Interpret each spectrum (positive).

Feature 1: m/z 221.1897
{m/z: 77.0379 | I: 77 [C6H5+ loss of C9H20O] / m/z: 81.0659 | I: 130 / m/z: 85.0288 | I: 51 / m/z: 95.0860 | I: 152 [C7H11+ loss of C8H14O] / m/z: 96.0793 | I: 51 / m/z: 97.0941 | I: 55 / m/z: 98.1024 | I: 65 / m/z: 105.0691 | I: 49 [C8H9+ loss of C7H16O] / m/z: 107.0849 | I: 85 [C8H11+ loss of C7H14O] / m/z: 109.0983 | I: 68 / m/z: 110.1038 | I: 73 / m/z: 119.0869 | I: 273 / m/z: 121.0982 | I: 109 / m/z: 123.1174 | I: 97 [C9H15+ loss of C6H10O] / m/z: 132.0878 | I: 75 / m/z: 133.1027 | I: 162 / m/z: 143.9841 | I: 67 / m/z: 147.1173 | I: 121 [C11H15+ loss of C4H10O] / m/z: 149.1358 | I: 186 / m/z: 152.0665 | I: 87 / m/z: 159.0351 | I: 56 / m/z: 161.1320 | I: 126 [C12H17+ loss of C3H8O] / m/z: 162.9716 | I: 55 / m/z: 163.1091 | I: 55 / m/z: 165.1241 | I: 56 / m/z: 175.1526 | I: 123 / m/z: 176.0445 | I: 53 / m/z: 178.0568 | I: 65 / m/z: 195.0533 | I: 130 / m/z: 201.0699 | I: 119 / m/z: 201.1594 | I: 60 / m/z: 202.1695 | I: 80 / m/z: 203.1798 | I: 1000 [C15H23+ loss of H2O] / m/z: 204.1837 | I: 102 / m/z: 207.1078 | I: 63 / m/z: 221.1881 | I: 863 [C15H25O+ precursor]}
ID: Composition C15H25O+; not identified further. (p = 1.00). Retention 9.1 min.
Structure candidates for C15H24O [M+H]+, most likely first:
  b-Caryophyllene oxide, C=C1CCC2OC2(C)CCC2C1CC2(C)C (0.25)
  something else (0.75)

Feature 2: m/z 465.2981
{m/z: 81.0706 | I: 21 / m/z: 95.0853 | I: 32 / m/z: 121.1006 | I: 28 / m/z: 127.0148 | I: 29 / m/z: 155.0113 | I: 26 / m/z: 183.0425 | I: 125 / m/z: 201.0524 | I: 43 [C5H14O6P+] / m/z: 243.1057 | I: 22 / m/z: 339.2897 | I: 1000 [C21H39O3+ loss of C2H7O4P] / m/z: 340.2930 | I: 243 / m/z: 341.2961 | I: 30 / m/z: 447.2843 | I: 23}
ID: Likely formula C23H45O7P ([M+H]+, ion C23H46O7P+). Class: Glycerophospholipids. (p = 0.99). Retention 8.8 min.
Structure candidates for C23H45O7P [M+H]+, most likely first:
  CCCCCCCCC=CCCCCCCCC(=O)OCC(O)COP(=O)(O)OCC (0.48)
  CCCCCCCCC=CCCCCCCCC(=O)OCC(O)COP(=O)(OC)OC (0.19)
  something else (0.33)

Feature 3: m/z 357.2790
{m/z: 81.0702 | I: 277 [C6H9+] / m/z: 93.0697 | I: 548 [C7H9+] / m/z: 95.0849 | I: 285 [C7H11+] / m/z: 105.0678 | I: 215 / m/z: 107.0850 | I: 348 [C8H11+] / m/z: 109.1010 | I: 289 [C8H13+] / m/z: 113.0963 | I: 328 [C7H13O+] / m/z: 119.0859 | I: 275 [C9H11+] / m/z: 121.1003 | I: 247 [C9H13+] / m/z: 131.0845 | I: 309 [C10H11+] / m/z: 133.1006 | I: 863 [C10H13+] / m/z: 135.1166 | I: 222 [C10H15+] / m/z: 145.1011 | I: 290 [C11H13+] / m/z: 147.1167 | I: 1000 [C11H15+] / m/z: 149.1320 | I: 175 [C11H17+] / m/z: 151.1115 | I: 695 [C10H15O+] / m/z: 157.1021 | I: 195 / m/z: 159.1149 | I: 260 / m/z: 161.1319 | I: 313 [C12H17+ loss of C12H20O2] / m/z: 163.1475 | I: 175 [C12H19+ loss of C12H18O2] / m/z: 165.1274 | I: 969 [C11H17O+ loss of C13H20O] / m/z: 173.1329 | I: 535 [C13H17+ loss of C11H20O2] / m/z: 175.1494 | I: 390 / m/z: 177.1273 | I: 177 [C12H17O+ loss of C12H20O] / m/z: 187.1483 | I: 184 [C14H19+ loss of C10H18O2] / m/z: 191.1415 | I: 170 / m/z: 213.1654 | I: 231 / m/z: 231.1743 | I: 279 [C16H23O+ loss of C8H14O] / m/z: 245.2253 | I: 430 [C18H29+ loss of C6H8O2] / m/z: 263.2377 | I: 853 / m/z: 264.2407 | I: 207 / m/z: 281.2306 | I: 167 / m/z: 299.2355 | I: 226 [C21H31O+ loss of C3H6O] / m/z: 337.2742 | I: 406 / m/z: 339.2687 | I: 604 [C24H35O+ loss of H2O] / m/z: 357.2796 | I: 193 [C24H37O2+ precursor]}
ID: Composition C24H37O2+; not identified further. (p = 1.00). Retention 8.6 min.

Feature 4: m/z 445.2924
{m/z: 81.0303 | I: 6 / m/z: 105.0695 | I: 9 [C8H9+] / m/z: 107.0851 | I: 7 / m/z: 119.0861 | I: 13 [C9H11+] / m/z: 121.1010 | I: 7 / m/z: 125.0568 | I: 26 [C5H10NaO2+] / m/z: 133.1013 | I: 12 [C10H13+] / m/z: 145.1008 | I: 12 [C11H13+] / m/z: 159.1169 | I: 11 [C12H15+] / m/z: 161.1321 | I: 39 [C12H17+] / m/z: 181.0833 | I: 49 [C8H14NaO3+] / m/z: 183.0404 | I: 13 / m/z: 201.1629 | I: 12 [C15H21+] / m/z: 229.0846 | I: 9 / m/z: 241.1574 | I: 6 / m/z: 334.1169 | I: 16 / m/z: 335.1243 | I: 23 / m/z: 343.2250 | I: 192 / m/z: 344.2269 | I: 57 / m/z: 403.1894 | I: 58 / m/z: 404.1910 | I: 17 / m/z: 443.3573 | I: 16 / m/z: 443.3850 | I: 16 / m/z: 445.2926 | I: 1000 [C25H42NaO5+ precursor]}
ID: Likely formula C25H42O5 ([M+Na]+, ion C25H42NaO5+). Class: Prenol lipids. (p = 0.96). Retention 9.1 min.

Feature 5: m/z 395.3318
{m/z: 83.0855 | I: 247 [C6H11+] / m/z: 84.0889 | I: 53 / m/z: 107.0845 | I: 65 [C8H11+] / m/z: 109.1028 | I: 57 / m/z: 121.0280 | I: 153 / m/z: 125.1323 | I: 390 [C9H17+] / m/z: 143.0846 | I: 73 [C11H11+] / m/z: 155.0849 | I: 66 [C12H11+] / m/z: 157.0972 | I: 68 / m/z: 159.1194 | I: 85 / m/z: 166.0496 | I: 117 / m/z: 171.1189 | I: 55 / m/z: 173.0992 | I: 59 / m/z: 173.1346 | I: 93 / m/z: 183.1207 | I: 56 / m/z: 191.1794 | I: 60 [C14H23+] / m/z: 193.0840 | I: 65 / m/z: 195.1214 | I: 55 / m/z: 209.1296 | I: 58 / m/z: 211.1462 | I: 201 / m/z: 215.1437 | I: 55 / m/z: 232.1031 | I: 64 / m/z: 251.1796 | I: 173 [C19H23+ loss of C9H20O] / m/z: 269.1925 | I: 98 / m/z: 271.2014 | I: 66 / m/z: 293.2267 | I: 101 [C22H29+ loss of C6H14O] / m/z: 307.2406 | I: 131 [C23H31+ loss of C5H12O] / m/z: 308.2490 | I: 68 [C23H32+•] / m/z: 311.2377 | I: 240 [C22H31O+ loss of C6H12] / m/z: 325.2533 | I: 101 [C23H33O+ loss of C5H10] / m/z: 377.3213 | I: 350 [C28H41+ loss of H2O] / m/z: 378.3278 | I: 133 [C28H42+•] / m/z: 393.2212 | I: 54 / m/z: 393.2534 | I: 88 / m/z: 393.3044 | I: 123 / m/z: 395.3325 | I: 1000 [C28H43O+ precursor]}
ID: Tentative composition C28H43O+. Class: Steroids and steroid derivatives. (p = 0.87). Retention 9.0 min.

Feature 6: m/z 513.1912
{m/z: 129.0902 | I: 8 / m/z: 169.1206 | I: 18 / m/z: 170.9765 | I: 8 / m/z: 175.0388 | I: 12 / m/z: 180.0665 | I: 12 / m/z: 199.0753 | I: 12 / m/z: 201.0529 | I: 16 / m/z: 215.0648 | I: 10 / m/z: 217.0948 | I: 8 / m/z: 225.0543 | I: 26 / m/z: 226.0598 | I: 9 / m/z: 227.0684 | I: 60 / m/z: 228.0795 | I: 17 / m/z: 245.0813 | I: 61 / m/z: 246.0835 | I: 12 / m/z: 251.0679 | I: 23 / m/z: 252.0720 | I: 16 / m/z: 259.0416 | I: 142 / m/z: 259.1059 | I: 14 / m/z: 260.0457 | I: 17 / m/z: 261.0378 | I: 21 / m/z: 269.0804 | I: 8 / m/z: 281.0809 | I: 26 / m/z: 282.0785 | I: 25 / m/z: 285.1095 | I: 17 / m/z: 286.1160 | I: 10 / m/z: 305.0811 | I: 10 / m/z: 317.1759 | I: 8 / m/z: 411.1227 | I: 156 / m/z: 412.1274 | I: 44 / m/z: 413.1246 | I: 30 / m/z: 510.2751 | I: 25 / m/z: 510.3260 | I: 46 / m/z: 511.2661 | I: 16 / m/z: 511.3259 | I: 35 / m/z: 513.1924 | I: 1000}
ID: No annotation. Retention 8.9 min.

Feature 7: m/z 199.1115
{m/z: 109.8939 | I: 15 / m/z: 115.0543 | I: 46 [C9H7+ loss of C5H8O] / m/z: 118.0744 | I: 14 / m/z: 128.0623 | I: 103 [C10H8+•] / m/z: 129.0689 | I: 245 [C10H9+ loss of C4H6O] / m/z: 130.0694 | I: 12 / m/z: 131.0509 | I: 20 / m/z: 141.0699 | I: 57 [C11H9+ loss of C3H6O] / m/z: 142.0789 | I: 20 / m/z: 143.0840 | I: 55 / m/z: 144.0580 | I: 13 / m/z: 144.0892 | I: 11 / m/z: 145.0652 | I: 64 [C10H9O+ loss of C4H6] / m/z: 153.0686 | I: 16 [C12H9+ loss of C2H6O] / m/z: 155.0615 | I: 13 / m/z: 156.0928 | I: 50 [C12H12+•] / m/z: 157.0653 | I: 146 [C11H9O+ loss of C3H6] / m/z: 157.1006 | I: 39 [C12H13+ loss of C2H2O] / m/z: 158.0716 | I: 34 / m/z: 159.0364 | I: 11 / m/z: 159.0742 | I: 17 / m/z: 165.0706 | I: 46 / m/z: 166.0788 | I: 63 / m/z: 167.0784 | I: 26 / m/z: 169.0635 | I: 45 / m/z: 170.0724 | I: 67 [C12H10O+•] / m/z: 171.0804 | I: 150 [C12H11O+ loss of C2H4] / m/z: 171.1167 | I: 64 [C13H15+ loss of CO] / m/z: 172.0831 | I: 32 / m/z: 172.1227 | I: 25 / m/z: 181.1023 | I: 66 / m/z: 183.0775 | I: 87 / m/z: 184.0879 | I: 247 [C13H12O+•] / m/z: 185.0908 | I: 51 / m/z: 197.1000 | I: 16 / m/z: 199.1117 | I: 1000 [C14H15O+ precursor]}
ID: Composition C14H15O+; not identified further. (p = 1.00). Retention 8.6 min.

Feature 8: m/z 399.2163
{m/z: 121.0271 | I: 49 / m/z: 121.0995 | I: 25 / m/z: 141.0238 | I: 25 / m/z: 161.1311 | I: 37 / m/z: 166.0509 | I: 99 / m/z: 167.0521 | I: 71 / m/z: 187.0382 | I: 25 / m/z: 203.0339 | I: 23 / m/z: 203.1801 | I: 25 / m/z: 215.0339 | I: 45 [C12H7O4+ loss of C12H24O] / m/z: 228.0391 | I: 23 / m/z: 241.0490 | I: 35 / m/z: 241.0840 | I: 34 / m/z: 245.1149 | I: 29 / m/z: 257.0812 | I: 91 [C15H13O4+ loss of C9H18O] / m/z: 269.0801 | I: 27 / m/z: 271.0963 | I: 34 / m/z: 273.0735 | I: 24 / m/z: 275.0907 | I: 43 [C15H15O5+ loss of C9H16] / m/z: 276.0986 | I: 31 / m/z: 281.0732 | I: 29 / m/z: 283.0966 | I: 58 [C17H15O4+ loss of C7H16O] / m/z: 297.1139 | I: 100 / m/z: 298.1169 | I: 41 / m/z: 313.1430 | I: 678 [C19H21O4+ loss of C5H10O] / m/z: 314.1484 | I: 157 / m/z: 325.1430 | I: 86 [C20H21O4+ loss of C4H10O] / m/z: 329.1978 | I: 26 / m/z: 339.1570 | I: 50 [C21H23O4+ loss of C3H8O] / m/z: 340.1630 | I: 33 / m/z: 353.2070 | I: 41 / m/z: 381.1093 | I: 28 / m/z: 381.2055 | I: 1000 [C24H29O4+ loss of H2O] / m/z: 382.2094 | I: 265 / m/z: 397.2674 | I: 56 / m/z: 399.2111 | I: 179 [C24H31O5+ precursor]}
ID: Likely formula C24H30O5 ([M+H]+, ion C24H31O5+). (p = 0.95). Retention 8.4 min.

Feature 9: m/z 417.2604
{m/z: 85.0642 | I: 17 [C5H9O+] / m/z: 105.0677 | I: 15 / m/z: 107.0469 | I: 12 [C5H8NaO+] / m/z: 119.0854 | I: 24 [C9H11+] / m/z: 125.0534 | I: 10 / m/z: 131.0831 | I: 15 / m/z: 141.0217 | I: 9 / m/z: 145.1034 | I: 34 / m/z: 146.1058 | I: 11 / m/z: 147.1194 | I: 11 / m/z: 159.0343 | I: 18 / m/z: 159.1157 | I: 20 [C12H15+] / m/z: 161.1324 | I: 90 [C12H17+] / m/z: 162.1342 | I: 11 / m/z: 163.1432 | I: 13 / m/z: 171.0794 | I: 10 [C12H11O+] / m/z: 173.1344 | I: 10 / m/z: 177.0428 | I: 16 / m/z: 183.0820 | I: 16 / m/z: 189.0541 | I: 56 [C11H9O3+] / m/z: 191.0006 | I: 20 / m/z: 201.0909 | I: 10 [C13H13O2+] / m/z: 201.1642 | I: 19 [C15H21+] / m/z: 203.0707 | I: 11 [C12H11O3+] / m/z: 209.0097 | I: 11 / m/z: 227.0662 | I: 10 / m/z: 241.1552 | I: 14 [C15H22NaO+ loss of C8H16O4] / m/z: 243.1021 | I: 11 / m/z: 315.1936 | I: 14 / m/z: 343.2234 | I: 144 [C20H32NaO3+ loss of C3H6O2] / m/z: 344.2272 | I: 36 / m/z: 362.1482 | I: 10 / m/z: 397.3220 | I: 9 / m/z: 401.2086 | I: 12 / m/z: 405.1199 | I: 10 / m/z: 417.2610 | I: 1000 [C23H38NaO5+ precursor]}
ID: Likely formula C23H38O5 ([M+Na]+, ion C23H38NaO5+). (p = 0.92). Retention 8.1 min.

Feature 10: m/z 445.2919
{m/z: 81.0308 | I: 275 [C3H6NaO+] / m/z: 93.0703 | I: 32 / m/z: 105.0702 | I: 39 / m/z: 107.0867 | I: 63 / m/z: 117.0699 | I: 35 / m/z: 119.0854 | I: 56 [C9H11+] / m/z: 125.0573 | I: 369 [C5H10NaO2+] / m/z: 131.0839 | I: 44 / m/z: 133.1004 | I: 105 [C10H13+] / m/z: 141.0240 | I: 36 / m/z: 143.0804 | I: 40 / m/z: 145.0995 | I: 92 / m/z: 161.1292 | I: 118 / m/z: 162.1361 | I: 37 / m/z: 173.1302 | I: 32 / m/z: 175.0392 | I: 37 / m/z: 183.0986 | I: 47 [C8H16NaO3+] / m/z: 201.1627 | I: 48 [C15H21+] / m/z: 215.0874 | I: 36 / m/z: 219.1743 | I: 33 / m/z: 241.1557 | I: 398 [C15H22NaO+] / m/z: 242.1586 | I: 53 / m/z: 259.1678 | I: 34 / m/z: 285.0522 | I: 34 / m/z: 285.1843 | I: 630 / m/z: 286.1804 | I: 71 / m/z: 341.1430 | I: 39 / m/z: 343.2234 | I: 1000 [C20H32NaO3+ loss of C5H10O2] / m/z: 344.2283 | I: 140 / m/z: 345.2286 | I: 32 / m/z: 397.1995 | I: 65 / m/z: 403.1876 | I: 475 / m/z: 404.1916 | I: 157 / m/z: 443.2300 | I: 53 / m/z: 443.3493 | I: 31 / m/z: 445.2932 | I: 828 [C25H42NaO5+ precursor]}
ID: Likely formula C25H42O5 ([M+Na]+, ion C25H42NaO5+). Class: Prenol lipids. (p = 0.92). Retention 8.6 min.

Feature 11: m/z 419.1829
{m/z: 131.0481 | I: 21 / m/z: 149.1345 | I: 27 / m/z: 175.0405 | I: 19 / m/z: 189.0547 | I: 89 [C11H9O3+] / m/z: 203.0697 | I: 34 / m/z: 229.0884 | I: 29 / m/z: 305.0801 | I: 120 / m/z: 306.0836 | I: 30 / m/z: 320.0994 | I: 30 / m/z: 321.1085 | I: 83 [C18H18NaO4+ loss of C6H10O] / m/z: 323.0931 | I: 34 / m/z: 335.0867 | I: 43 / m/z: 350.1130 | I: 506 [C19H19NaO5+•] / m/z: 351.1198 | I: 953 [C19H20NaO5+ loss of C5H8] / m/z: 352.1224 | I: 129 / m/z: 353.1250 | I: 32 / m/z: 401.2104 | I: 49 / m/z: 419.1828 | I: 1000 [C24H28NaO5+ precursor]}
ID: Likely formula C24H28O5 ([M+Na]+, ion C24H28NaO5+). (p = 0.93). Retention 8.0 min.

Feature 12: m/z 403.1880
{m/z: 319.0928 | I: 51 [C18H16NaO4+ loss of C6H12] / m/z: 334.1168 | I: 413 [C19H19NaO4+•] / m/z: 335.1250 | I: 933 [C19H20NaO4+ loss of C5H8] / m/z: 336.1293 | I: 179 / m/z: 403.1887 | I: 1000 [C24H28NaO4+ precursor]}
ID: Likely formula C24H28O4 ([M+Na]+, ion C24H28NaO4+). (p = 0.98). Retention 9.3 min.
Structure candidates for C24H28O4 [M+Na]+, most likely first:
  Ponfolin, C=CC(C)(C)Oc1c2c(c(C(C)(C)C=C)c3oc(=O)ccc13)OC(C)(C)C=C2 (0.26)
  Clausarin, C=CC(C)(C)c1cc2c(O)c3c(c(C(C)(C)C=C)c2oc1=O)OC(C)(C)C=C3 (0.04)
  something else (0.70)

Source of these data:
Species: Citrus sinensis
MS platform: maXis 4G
Preparation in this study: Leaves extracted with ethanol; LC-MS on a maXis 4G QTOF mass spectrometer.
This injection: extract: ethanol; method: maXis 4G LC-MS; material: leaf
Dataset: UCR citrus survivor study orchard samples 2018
